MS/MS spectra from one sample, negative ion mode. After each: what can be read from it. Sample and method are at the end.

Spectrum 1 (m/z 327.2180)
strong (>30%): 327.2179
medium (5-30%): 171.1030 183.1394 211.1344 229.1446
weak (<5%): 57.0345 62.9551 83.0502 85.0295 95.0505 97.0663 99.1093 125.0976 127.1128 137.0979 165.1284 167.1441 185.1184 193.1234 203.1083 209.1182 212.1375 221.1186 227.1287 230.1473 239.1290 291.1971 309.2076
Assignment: C18H32O5, seen as [M-H]-: FA 18:2;O3. Belongs to fatty acid. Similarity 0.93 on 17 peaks. Collision energy 27.5.
Peaks: 327.2179 C18H31O5- (precursor); 291.1971 C18H27O3- loss of 2 H2O; 239.1290 C13H19O4- loss of C5H12O; 229.1446 C12H21O4- loss of C6H10O; 211.1344 C12H19O3- loss of C6H12O2; 209.1182 C12H17O3- loss of C6H14O2; 193.1234 C12H17O2- loss of C6H14O3; 185.1184 C10H17O3- loss of C8H14O2; 183.1394 C11H19O2- loss of C7H12O3; 171.1030 C9H15O3- loss of C9H16O2; 167.1441 C11H19O- loss of C7H12O4; 165.1284 C11H17O- loss of C7H14O4; 137.0979 C9H13O- loss of C9H18O4; 127.1128 C8H15O-; 125.0976 C8H13O-; 97.0663 C6H9O-; 85.0295 C4H5O2-

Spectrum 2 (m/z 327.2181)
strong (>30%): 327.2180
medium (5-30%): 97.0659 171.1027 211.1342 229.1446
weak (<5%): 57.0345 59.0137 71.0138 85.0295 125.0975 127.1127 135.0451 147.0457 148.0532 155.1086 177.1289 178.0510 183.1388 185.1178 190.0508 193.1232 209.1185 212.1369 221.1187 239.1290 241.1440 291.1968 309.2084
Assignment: Level 3: C18H32O5 | [M-H]- | FA 18:2;O3 or isomer. Only the carbons, unsaturation and extra oxygens of the chain are known. Class: fatty acid. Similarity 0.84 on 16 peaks. Collision energy 27.5.
Peaks: 327.2180 C18H31O5- (precursor); 291.1968 C18H27O3- loss of 2 H2O; 239.1290 C13H19O4- loss of C5H12O; 229.1446 C12H21O4- loss of C6H10O; 211.1342 C12H19O3- loss of C6H12O2; 209.1185 C12H17O3- loss of C6H14O2; 193.1232 C12H17O2- loss of C6H14O3; 185.1178 C10H17O3- loss of C8H14O2; 183.1388 C11H19O2- loss of C7H12O3; 177.1289 C12H17O- loss of C6H14O4; 171.1027 C9H15O3- loss of C9H16O2; 127.1127 C8H15O-; 125.0975 C8H13O-; 97.0659 C6H9O-; 85.0295 C4H5O2-

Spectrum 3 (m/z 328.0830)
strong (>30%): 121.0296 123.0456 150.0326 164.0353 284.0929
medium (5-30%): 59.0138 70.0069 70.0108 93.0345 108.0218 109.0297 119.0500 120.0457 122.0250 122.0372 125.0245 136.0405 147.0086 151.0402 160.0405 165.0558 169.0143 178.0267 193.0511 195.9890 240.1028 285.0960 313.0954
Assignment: C17H14NO6-; most likely C17H15NO6 as [M-H]-. No structure assigned. Collision energy 27.5.
Peaks: 284.0929 C16H14NO4- loss of CO2; 240.1028 C15H14NO2- loss of C2O4; 193.0511 C10H9O4- loss of C7H5NO2; 169.0143 C7H5O5- loss of C10H9NO; 165.0558 C9H9O3- loss of C8H5NO3; 164.0353 C8H6NO3- loss of C9H8O3; 160.0405 C9H6NO2- loss of C8H8O4; 151.0402 C8H7O3- loss of C9H7NO3; 150.0326 C8H6O3-•; 136.0405 C7H6NO2- loss of C10H8O4; 125.0245 C6H5O3-; 123.0456 C7H7O2-; 122.0372 C7H6O2-•; 122.0250 C6H4NO2-; 121.0296 C7H5O2-; 120.0457 C7H6NO-; 119.0500 C8H7O-; 109.0297 C6H5O2-; 108.0218 C6H4O2-•; 93.0345 C6H5O-; 59.0138 C2H3O2-
Possible structures for C17H15NO6 [M-H]- (probability): O=C(NC(Cc1ccc(O)cc1)C(=O)O)c1ccc2c(c1)OCO2, p=8%; O=C(O)c1ccc(C(=O)NC(Cc2ccc(O)cc2)C(=O)O)cc1, p=6%; not listed, p=86%

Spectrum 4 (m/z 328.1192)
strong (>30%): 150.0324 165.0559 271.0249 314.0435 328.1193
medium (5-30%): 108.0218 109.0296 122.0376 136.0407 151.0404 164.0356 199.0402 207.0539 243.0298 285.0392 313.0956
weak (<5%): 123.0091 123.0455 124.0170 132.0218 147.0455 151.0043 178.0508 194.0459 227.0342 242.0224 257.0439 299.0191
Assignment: C18H18NO5-; most likely C18H19NO5 as [M-H]-. No structure assigned. Collision energy 27.5.
Peaks: 328.1193 C18H18NO5- (precursor); 243.0298 C13H7O5- loss of C5H11N; 199.0402 C12H7O3- loss of C6H11NO2; 178.0508 C9H8NO3- loss of C9H10O2; 165.0559 C9H9O3- loss of C9H9NO2; 164.0356 C8H6NO3- loss of C10H12O2; 151.0404 C8H7O3- loss of C10H11NO2; 150.0324 C8H6O3-•; 147.0455 C9H7O2- loss of C9H11NO3; 136.0407 C7H6NO2- loss of C11H12O3; 122.0376 C7H6O2-•; 109.0296 C6H5O2-

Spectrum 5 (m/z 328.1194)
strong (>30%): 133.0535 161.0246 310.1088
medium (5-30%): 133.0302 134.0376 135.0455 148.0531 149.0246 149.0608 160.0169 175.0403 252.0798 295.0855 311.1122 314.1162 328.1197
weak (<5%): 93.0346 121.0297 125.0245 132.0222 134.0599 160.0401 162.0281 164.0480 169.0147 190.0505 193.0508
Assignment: Neutral formula C18H19NO5 ([M-H]-); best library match N-trans-Feruloyloctopamine, SMILES COc1cc(C=CC(=O)NCC(O)c2ccc(O)cc2)ccc1O. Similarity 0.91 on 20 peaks. Collision energy 27.5.
Peaks: 328.1197 C18H18NO5- (precursor); 310.1088 C18H16NO4- loss of H2O; 295.0855 C17H13NO4-•; 190.0505 C10H8NO3- from *NC(=O)C=Cc1ccc(O)c(OC)c1; 175.0403 C10H7O3- from *C(=O)C=Cc1ccc(O)c(OC)c1; 161.0246 C9H5O3- loss of C9H13NO2; 160.0401 C9H6NO2- loss of C9H12O3; 149.0608 C9H9O2- from *C=Cc1ccc(O)c(OC)c1; 135.0455 C8H7O2- from *CC(O)c1ccc(O)cc1; 134.0376 C8H6O2-•; 133.0535 C8H7NO-•; 133.0302 C8H5O2- loss of C10H13NO3; 121.0297 C7H5O2-; 93.0346 C6H5O- from *c1ccc(O)cc1

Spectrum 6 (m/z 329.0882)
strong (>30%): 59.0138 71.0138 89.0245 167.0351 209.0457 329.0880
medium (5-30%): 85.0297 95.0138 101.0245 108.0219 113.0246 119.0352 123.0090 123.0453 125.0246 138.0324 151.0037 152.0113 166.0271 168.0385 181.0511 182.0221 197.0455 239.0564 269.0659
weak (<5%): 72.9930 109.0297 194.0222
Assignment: The ion is C14H17O9-. Collision energy 27.5.
Peaks: 329.0880 C14H17O9- (precursor); 239.0564 C11H11O6- loss of C3H6O3; 209.0457 C10H9O5- loss of C4H8O4; 197.0455 C9H9O5- loss of C5H8O4; 181.0511 C9H9O4- loss of C5H8O5; 167.0351 C8H7O4- loss of C6H10O5; 166.0271 C8H6O4-•; 125.0246 C6H5O3-; 123.0453 C7H7O2-; 119.0352 C4H7O4-; 113.0246 C5H5O3-; 109.0297 C6H5O2-; 101.0245 C4H5O3-; 95.0138 C5H3O2-; 89.0245 C3H5O3-; 85.0297 C4H5O2-; 72.9930 C2HO3-; 71.0138 C3H3O2-; 59.0138 C2H3O2-

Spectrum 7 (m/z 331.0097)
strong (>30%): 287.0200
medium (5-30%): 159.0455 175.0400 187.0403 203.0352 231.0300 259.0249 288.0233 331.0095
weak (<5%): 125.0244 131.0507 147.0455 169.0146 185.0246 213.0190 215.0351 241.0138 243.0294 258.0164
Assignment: C15H7O9-; most likely C15H8O9 as [M-H]-. No structure assigned. Collision energy 27.5.
Peaks: 331.0095 C15H7O9- (precursor); 259.0249 C13H7O6- loss of C2O3; 231.0300 C12H7O5- loss of C3O4; 215.0351 C12H7O4- loss of C3O5

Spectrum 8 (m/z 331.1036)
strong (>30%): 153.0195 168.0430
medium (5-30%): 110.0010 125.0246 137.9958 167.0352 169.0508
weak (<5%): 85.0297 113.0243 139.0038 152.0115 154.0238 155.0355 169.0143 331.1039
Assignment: The ion is C14H19O9-. Class: Organooxygen compounds. Collision energy 27.5.
Peaks: 331.1039 C14H19O9- (precursor); 169.0508 C8H9O4- loss of C6H10O5; 168.0430 C8H8O4-•; 167.0352 C8H7O4- loss of C6H12O5; 153.0195 C7H5O4- loss of C7H14O5; 125.0246 C6H5O3-

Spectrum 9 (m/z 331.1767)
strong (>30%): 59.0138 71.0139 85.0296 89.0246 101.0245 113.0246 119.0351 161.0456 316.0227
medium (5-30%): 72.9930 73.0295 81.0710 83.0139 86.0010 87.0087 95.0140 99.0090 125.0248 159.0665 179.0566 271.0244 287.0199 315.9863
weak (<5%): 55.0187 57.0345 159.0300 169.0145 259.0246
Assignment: C16H27O7-; most likely C16H28O7 as [M-H]-. No structure assigned. Collision energy 27.5.
Peaks: 179.0566 C6H11O6- loss of C10H16O; 169.0145 C7H5O5- loss of C9H22O2; 161.0456 C6H9O5- loss of C10H18O2; 159.0665 C7H11O4- loss of C9H16O3; 159.0300 C6H7O5- loss of C10H20O2; 125.0248 C6H5O3-; 119.0351 C4H7O4-; 113.0246 C5H5O3-; 101.0245 C4H5O3-; 99.0090 C4H3O3-; 95.0140 C5H3O2-; 89.0246 C3H5O3-; 87.0087 C3H3O3-; 85.0296 C4H5O2-; 83.0139 C4H3O2-; 81.0710 C6H9-; 73.0295 C3H5O2-; 72.9930 C2HO3-; 71.0139 C3H3O2-; 59.0138 C2H3O2-; 57.0345 C3H5O-; 55.0187 C3H3O-

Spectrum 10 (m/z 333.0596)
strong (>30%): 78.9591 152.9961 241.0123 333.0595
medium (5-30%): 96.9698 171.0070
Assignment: The ion is C9H18O11P-. Collision energy 27.5.
Peaks: 333.0595 C9H18O11P- (precursor); 241.0123 C6H10O8P- loss of C3H8O3; 171.0070 C3H8O6P- loss of C6H10O5; 152.9961 C3H6O5P- loss of C6H12O6; 96.9698 H2O4P-; 78.9591 O3P-

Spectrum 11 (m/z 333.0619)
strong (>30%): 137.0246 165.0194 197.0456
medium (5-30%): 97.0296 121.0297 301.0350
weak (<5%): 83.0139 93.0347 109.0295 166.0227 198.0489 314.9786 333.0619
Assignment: The ion is C16H13O8-. Collision energy 27.5.
Peaks: 333.0619 C16H13O8- (precursor); 301.0350 C15H9O7- loss of CH4O; 197.0456 C9H9O5- loss of C7H4O3; 165.0194 C8H5O4- loss of C8H8O4; 137.0246 C7H5O3- loss of C9H8O5; 121.0297 C7H5O2-; 97.0296 C5H5O2-

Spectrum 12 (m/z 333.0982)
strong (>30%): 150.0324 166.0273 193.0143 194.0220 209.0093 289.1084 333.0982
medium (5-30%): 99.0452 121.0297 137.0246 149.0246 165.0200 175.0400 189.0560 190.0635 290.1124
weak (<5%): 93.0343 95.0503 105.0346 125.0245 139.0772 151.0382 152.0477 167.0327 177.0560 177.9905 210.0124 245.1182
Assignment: C17H17O7-; most likely C17H18O7 as [M-H]-. No structure assigned. Collision energy 27.5.
Peaks: 333.0982 C17H17O7- (precursor); 289.1084 C16H17O5- loss of CO2; 245.1182 C15H17O3- loss of C2O4; 209.0093 C9H5O6- loss of C8H12O; 194.0220 C9H6O5-•; 193.0143 C9H5O5- loss of C8H12O2; 190.0635 C11H10O3-•; 189.0560 C11H9O3- loss of C6H8O4; 175.0400 C10H7O3- loss of C7H10O4; 166.0273 C8H6O4-•; 165.0200 C8H5O4- loss of C9H12O3; 150.0324 C8H6O3-•; 149.0246 C8H5O3- loss of C9H12O4; 139.0772 C8H11O2- loss of C9H6O5; 137.0246 C7H5O3- loss of C10H12O4; 125.0245 C6H5O3-; 121.0297 C7H5O2-; 105.0346 C7H5O-; 99.0452 C5H7O2-

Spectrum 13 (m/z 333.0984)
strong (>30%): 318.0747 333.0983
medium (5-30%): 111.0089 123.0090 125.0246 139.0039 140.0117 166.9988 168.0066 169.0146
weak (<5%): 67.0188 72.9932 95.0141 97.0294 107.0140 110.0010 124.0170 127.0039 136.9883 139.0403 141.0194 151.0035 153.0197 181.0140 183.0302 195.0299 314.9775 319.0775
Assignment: C17H17O7-; most likely C17H18O7 as [M-H]-. No structure assigned. Collision energy 27.5.
Peaks: 333.0983 C17H17O7- (precursor); 318.0747 C16H14O7-•; 195.0299 C9H7O5- loss of C8H10O2; 183.0302 C8H7O5- loss of C9H10O2; 169.0146 C7H5O5- loss of C10H12O2; 168.0066 C7H4O5-•; 153.0197 C7H5O4- loss of C10H12O3; 140.0117 C6H4O4-•; 139.0403 C7H7O3- loss of C10H10O4; 127.0039 C5H3O4-; 125.0246 C6H5O3-; 111.0089 C5H3O3-; 95.0141 C5H3O2-; 72.9932 C2HO3-
Possible structures for C17H18O7 [M-H]- (probability): COc1cc(CCCOC(=O)c2cc(O)c(O)c(O)c2)ccc1O (in silico), p=13%; COc1ccc(CCCOC(=O)c2cc(O)c(O)c(O)c2)cc1O (in silico), p=5%; not listed, p=82%

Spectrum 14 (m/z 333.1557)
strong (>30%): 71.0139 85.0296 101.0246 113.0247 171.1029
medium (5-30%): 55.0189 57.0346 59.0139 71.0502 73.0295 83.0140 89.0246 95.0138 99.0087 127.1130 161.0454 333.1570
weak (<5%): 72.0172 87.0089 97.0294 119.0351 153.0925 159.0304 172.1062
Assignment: C15H25O8-; most likely C15H26O8 as [M-H]-. No structure assigned. Collision energy 27.5.
Peaks: 333.1570 C15H25O8- (precursor); 171.1029 C9H15O3- loss of C6H10O5; 161.0454 C6H9O5- loss of C9H16O3; 127.1130 C8H15O-; 119.0351 C4H7O4-; 113.0247 C5H5O3-; 101.0246 C4H5O3-; 99.0087 C4H3O3-; 95.0138 C5H3O2-; 89.0246 C3H5O3-; 87.0089 C3H3O3-; 85.0296 C4H5O2-; 83.0140 C4H3O2-; 73.0295 C3H5O2-; 71.0502 C4H7O-; 71.0139 C3H3O2-; 59.0139 C2H3O2-; 57.0346 C3H5O-; 55.0189 C3H3O-

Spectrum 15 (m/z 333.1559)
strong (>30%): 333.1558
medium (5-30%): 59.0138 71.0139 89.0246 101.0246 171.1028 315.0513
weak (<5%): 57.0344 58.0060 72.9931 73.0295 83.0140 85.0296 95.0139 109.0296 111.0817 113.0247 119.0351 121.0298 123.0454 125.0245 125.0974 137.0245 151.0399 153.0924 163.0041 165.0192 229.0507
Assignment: C15H25O8-; most likely C15H26O8 as [M-H]-. No structure assigned. Collision energy 27.5.
Peaks: 333.1558 C15H25O8- (precursor); 171.1028 C9H15O3- loss of C6H10O5; 165.0192 C8H5O4- loss of C7H20O4; 153.0924 C9H13O2- loss of C6H12O6; 151.0399 C8H7O3- loss of C7H18O5; 137.0245 C7H5O3- loss of C8H20O5; 125.0974 C8H13O-; 125.0245 C6H5O3-; 123.0454 C7H7O2-; 121.0298 C7H5O2-; 119.0351 C4H7O4-; 113.0247 C5H5O3-; 111.0817 C7H11O-; 109.0296 C6H5O2-; 101.0246 C4H5O3-; 95.0139 C5H3O2-; 89.0246 C3H5O3-; 85.0296 C4H5O2-; 83.0140 C4H3O2-; 73.0295 C3H5O2-; 72.9931 C2HO3-; 71.0139 C3H3O2-; 59.0138 C2H3O2-; 57.0344 C3H5O-

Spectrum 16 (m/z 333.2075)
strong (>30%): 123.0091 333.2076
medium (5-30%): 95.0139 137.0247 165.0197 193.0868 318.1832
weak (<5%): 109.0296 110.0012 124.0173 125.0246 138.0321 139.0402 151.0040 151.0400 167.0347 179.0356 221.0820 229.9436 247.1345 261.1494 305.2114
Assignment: The ion is C20H29O4-. Class: Organooxygen compounds. Collision energy 27.5.
Peaks: 333.2076 C20H29O4- (precursor); 318.1832 C19H26O4-•; 247.1345 C15H19O3- loss of C5H10O; 221.0820 C12H13O4- loss of C8H16; 193.0868 C11H13O3- loss of C9H16O; 179.0356 C9H7O4- loss of C11H22; 167.0347 C8H7O4- loss of C12H22; 165.0197 C8H5O4- loss of C12H24; 151.0400 C8H7O3- loss of C12H22O; 139.0402 C7H7O3- loss of C13H22O; 137.0247 C7H5O3- loss of C13H24O; 109.0296 C6H5O2-; 95.0139 C5H3O2-

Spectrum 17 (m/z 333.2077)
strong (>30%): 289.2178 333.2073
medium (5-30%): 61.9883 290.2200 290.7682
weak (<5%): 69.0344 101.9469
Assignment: The ion is C20H29O4-. Collision energy 27.5.
Peaks: 333.2073 C20H29O4- (precursor); 289.2178 C19H29O2- loss of CO2; 69.0344 C4H5O-

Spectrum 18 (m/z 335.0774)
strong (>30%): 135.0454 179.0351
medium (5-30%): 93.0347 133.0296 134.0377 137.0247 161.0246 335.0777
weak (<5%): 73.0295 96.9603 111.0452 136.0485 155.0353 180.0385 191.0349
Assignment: C16H15O8-; most likely C16H16O8 as [M-H]-. No structure assigned. Class: Cinnamic acids and derivatives. Collision energy 27.5.
Peaks: 335.0777 C16H15O8- (precursor); 179.0351 C9H7O4- loss of C7H8O4; 161.0246 C9H5O3- loss of C7H10O5; 137.0247 C7H5O3- loss of C9H10O5; 135.0454 C8H7O2-; 133.0296 C8H5O2-; 111.0452 C6H7O2-; 93.0347 C6H5O-
Possible structures for C16H16O8 [M-H]- (probability): Dattelic acid, O=C(C=Cc1ccc(O)c(O)c1)OC1CC(C(=O)O)=CC(O)C1O, p=30%; O=C(C=Cc1ccc(O)c(O)c1)OC12CC(O)C(O)C(C1)OC2=O, p=10%; 3-Caffeoylquinic acid lactone, O=C(C=Cc1ccc(O)c(O)c1)OC1CC2(O)CC(OC2=O)C1O, p=5%; 4-o-caffeoylshikimic acid, O=C(C=Cc1ccc(O)c(O)c1)OC1C(O)C=C(C(=O)O)CC1O, p=5%; O=C(C=Cc1ccc(O)c(O)c1)OC1CC2(O)CC(O)C1OC2=O, p=4%; not listed, p=46%

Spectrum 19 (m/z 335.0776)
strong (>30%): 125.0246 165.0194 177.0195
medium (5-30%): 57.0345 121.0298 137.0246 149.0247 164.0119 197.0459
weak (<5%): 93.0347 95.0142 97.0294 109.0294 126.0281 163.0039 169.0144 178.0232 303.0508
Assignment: C16H15O8-; most likely C16H16O8 as [M-H]-. No structure assigned. Collision energy 27.5.
Peaks: 197.0459 C9H9O5- loss of C7H6O3; 177.0195 C9H5O4- loss of C7H10O4; 165.0194 C8H5O4- loss of C8H10O4; 149.0247 C8H5O3- loss of C8H10O5; 137.0246 C7H5O3- loss of C9H10O5; 125.0246 C6H5O3-; 121.0298 C7H5O2-; 109.0294 C6H5O2-; 57.0345 C3H5O-

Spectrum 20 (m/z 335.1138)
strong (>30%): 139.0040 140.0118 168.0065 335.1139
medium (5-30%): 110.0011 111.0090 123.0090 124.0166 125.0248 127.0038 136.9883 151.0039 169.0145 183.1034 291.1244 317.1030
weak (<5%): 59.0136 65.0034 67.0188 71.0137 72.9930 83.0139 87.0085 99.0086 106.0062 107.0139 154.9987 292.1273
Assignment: C17H19O7-; most likely C17H20O7 as [M-H]-. No structure assigned. Class: Benzene and substituted derivatives. Collision energy 27.5.
Peaks: 335.1139 C17H19O7- (precursor); 317.1030 C17H17O6- loss of H2O; 291.1244 C16H19O5- loss of CO2; 183.1034 C10H15O3- loss of C7H4O4; 169.0145 C7H5O5- loss of C10H14O2; 168.0065 C7H4O5-•; 140.0118 C6H4O4-•; 127.0038 C5H3O4-; 125.0248 C6H5O3-; 124.0166 C6H4O3-•; 111.0090 C5H3O3-; 83.0139 C4H3O2-; 72.9930 C2HO3-; 71.0137 C3H3O2-; 67.0188 C4H3O-; 65.0034 C4HO-; 59.0136 C2H3O2-
Possible structures for C17H20O7 [M-H]- (probability): Paeoniflorone, CC1CC(=O)C2CC1(O)C2(C)COC(=O)c1cc(O)c(O)c(O)c1, p=20%; not listed, p=80%

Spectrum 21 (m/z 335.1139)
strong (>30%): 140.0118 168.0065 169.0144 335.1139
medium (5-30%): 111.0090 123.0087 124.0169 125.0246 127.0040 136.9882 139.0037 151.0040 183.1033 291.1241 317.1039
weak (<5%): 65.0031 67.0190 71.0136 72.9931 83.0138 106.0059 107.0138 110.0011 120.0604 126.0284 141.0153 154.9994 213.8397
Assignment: C17H19O7-; most likely C17H20O7 as [M-H]-. No structure assigned. Collision energy 27.5.
Peaks: 335.1139 C17H19O7- (precursor); 317.1039 C17H17O6- loss of H2O; 291.1241 C16H19O5- loss of CO2; 183.1033 C10H15O3- loss of C7H4O4; 169.0144 C7H5O5- loss of C10H14O2; 168.0065 C7H4O5-•; 140.0118 C6H4O4-•; 127.0040 C5H3O4-; 125.0246 C6H5O3-; 124.0169 C6H4O3-•; 111.0090 C5H3O3-; 83.0138 C4H3O2-; 72.9931 C2HO3-; 71.0136 C3H3O2-
Possible structures for C17H20O7 [M-H]- (probability): Paeoniflorone, CC1CC(=O)C2CC1(O)C2(C)COC(=O)c1cc(O)c(O)c(O)c1, p=20%; not listed, p=80%

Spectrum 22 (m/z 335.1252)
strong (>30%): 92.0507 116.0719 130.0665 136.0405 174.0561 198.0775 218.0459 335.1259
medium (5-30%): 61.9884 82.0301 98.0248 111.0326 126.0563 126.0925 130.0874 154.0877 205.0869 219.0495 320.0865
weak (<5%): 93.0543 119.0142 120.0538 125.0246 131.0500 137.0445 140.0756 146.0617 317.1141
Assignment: Level 3: related to the [M-H]- ion of a known compound, CC(C)C(NC(=O)Nc1ccccc1C(=O)O)C(=O)O, with +C3H4O (+56.0262 Da). (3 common, 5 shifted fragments) That gives C16H20N2O6 ([M-H]-). The link is tentative. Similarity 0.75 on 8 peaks. Collision energy 27.5.
Peaks: 335.1259 C16H19N2O6- (precursor); 317.1141 C16H17N2O5- loss of H2O; 218.0459 C11H8NO4- loss of C5H11NO2; 198.0775 C9H12NO4- loss of C7H7NO2; 174.0561 C10H8NO2- loss of C6H11NO4; 136.0405 C7H6NO2- loss of C9H13NO4; 116.0719 C5H10NO2-; 98.0248 C4H4NO2-; 92.0507 C6H6N-

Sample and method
Study organism: Persicaria chinensis
Mass spectrometer: Q Exactive
Project: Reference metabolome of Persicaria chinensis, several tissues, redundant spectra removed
